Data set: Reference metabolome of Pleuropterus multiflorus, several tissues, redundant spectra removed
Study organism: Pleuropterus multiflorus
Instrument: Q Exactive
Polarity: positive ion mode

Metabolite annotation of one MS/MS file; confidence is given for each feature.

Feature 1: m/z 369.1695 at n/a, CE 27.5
81.0706	5	C6H9+
165.0552	5	C9H9O3+
201.1274	5	C14H17O+
225.0910	11	C15H13O2+
227.0704	18	C14H11O3+
240.0780	9
253.0864	14	C16H13O3+
256.0731	8
270.0889	99	C16H14O4+•
271.0966	100	C16H15O4+
281.0820	7	C17H13O4+
283.0974	6	C17H15O4+
291.1016	4	C19H15O3+
323.1642	5	C21H23O3+
325.1438	19	C20H21O4+
333.1483	11	C22H21O3+
351.1593	20	C22H23O4+
369.1699	39	C22H25O5+ (precursor)
Interpretation: The ion is C22H25O5+. Confidence 1.00.

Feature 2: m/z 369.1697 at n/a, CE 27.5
137.0599	5	C8H9O2+
181.0498	5	C9H9O4+
201.1278	5	C14H17O+
225.0910	10	C15H13O2+
227.0705	15	C14H11O3+
240.0779	10	C15H12O3+•
241.0847	5
253.0861	12	C16H13O3+
256.0732	9
270.0887	95	C16H14O4+•
271.0966	100	C16H15O4+
281.0808	7	C17H13O4+
283.0969	6	C17H15O4+
323.1644	5	C21H23O3+
325.1434	20	C20H21O4+
333.1484	15	C22H21O3+
351.1597	23	C22H23O4+
369.1696	40	C22H25O5+ (precursor)
Interpretation: The ion is C22H25O5+. Confidence 1.00.

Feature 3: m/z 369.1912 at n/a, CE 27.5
61.0293	6	C2H5O2+
69.0343	23	C4H5O+
81.0342	6	C5H5O+
85.0291	26	C4H5O2+
91.0548	8	C7H7+
95.0498	7	C6H7O+
97.0290	10	C5H5O2+
109.0652	23	C7H9O+
119.0859	11	C9H11+
123.0807	9	C8H11O+
131.0858	19	C10H11+
147.0805	16	C10H11O+
151.0755	100	C9H11O2+
163.1118	9	C11H15O+
171.1170	8	C13H15+
189.1275	49	C13H17O+
207.1381	46	C13H19O2+
369.1913	6	C19H29O7+ (precursor)
Interpretation: The ion is C19H29O7+. Confidence 0.95.

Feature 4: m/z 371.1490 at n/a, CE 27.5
67.0550	15	C5H7+
79.0548	9	C6H7+
81.0706	23	C6H9+
91.0546	13	C7H7+
95.0860	10	C7H11+
109.1017	12	C8H13+
119.0495	18	C8H7O+
123.0443	94	C7H7O2+
147.0441	50	C9H7O2+
149.0598	23	C9H9O2+
151.0390	100	C8H7O3+
161.0599	11	C10H9O2+
165.0550	40	C9H9O3+
167.0704	10	C9H11O3+
177.0556	11	C10H9O3+
219.1016	81	C13H15O3+
303.0860	14	C16H15O6+
371.1487	27	C21H23O6+ (precursor)
Interpretation: The ion is C21H23O6+. Class: Flavonoids. Confidence 0.99.

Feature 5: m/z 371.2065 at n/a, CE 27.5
59.0500	55	C3H7O+
71.0498	11	C4H7O+
81.0707	14	C6H9+
85.0289	13	C4H5O2+
91.0548	100	C7H7+
93.0707	13	C7H9+
95.0862	17	C7H11+
105.0705	15	C8H9+
107.0861	15	C8H11+
109.1015	11	C8H13+
121.1017	19	C9H13+
123.0443	14	C7H7O2+
133.1013	45	C10H13+
135.0804	15	C9H11O+
173.1323	13	C13H17+
191.1430	29	C13H19O+
192.1679	19
219.1014	11
Interpretation: Ion C19H31O7+, likely [M+H]+ of C19H30O7; structure open. Confidence 0.91.
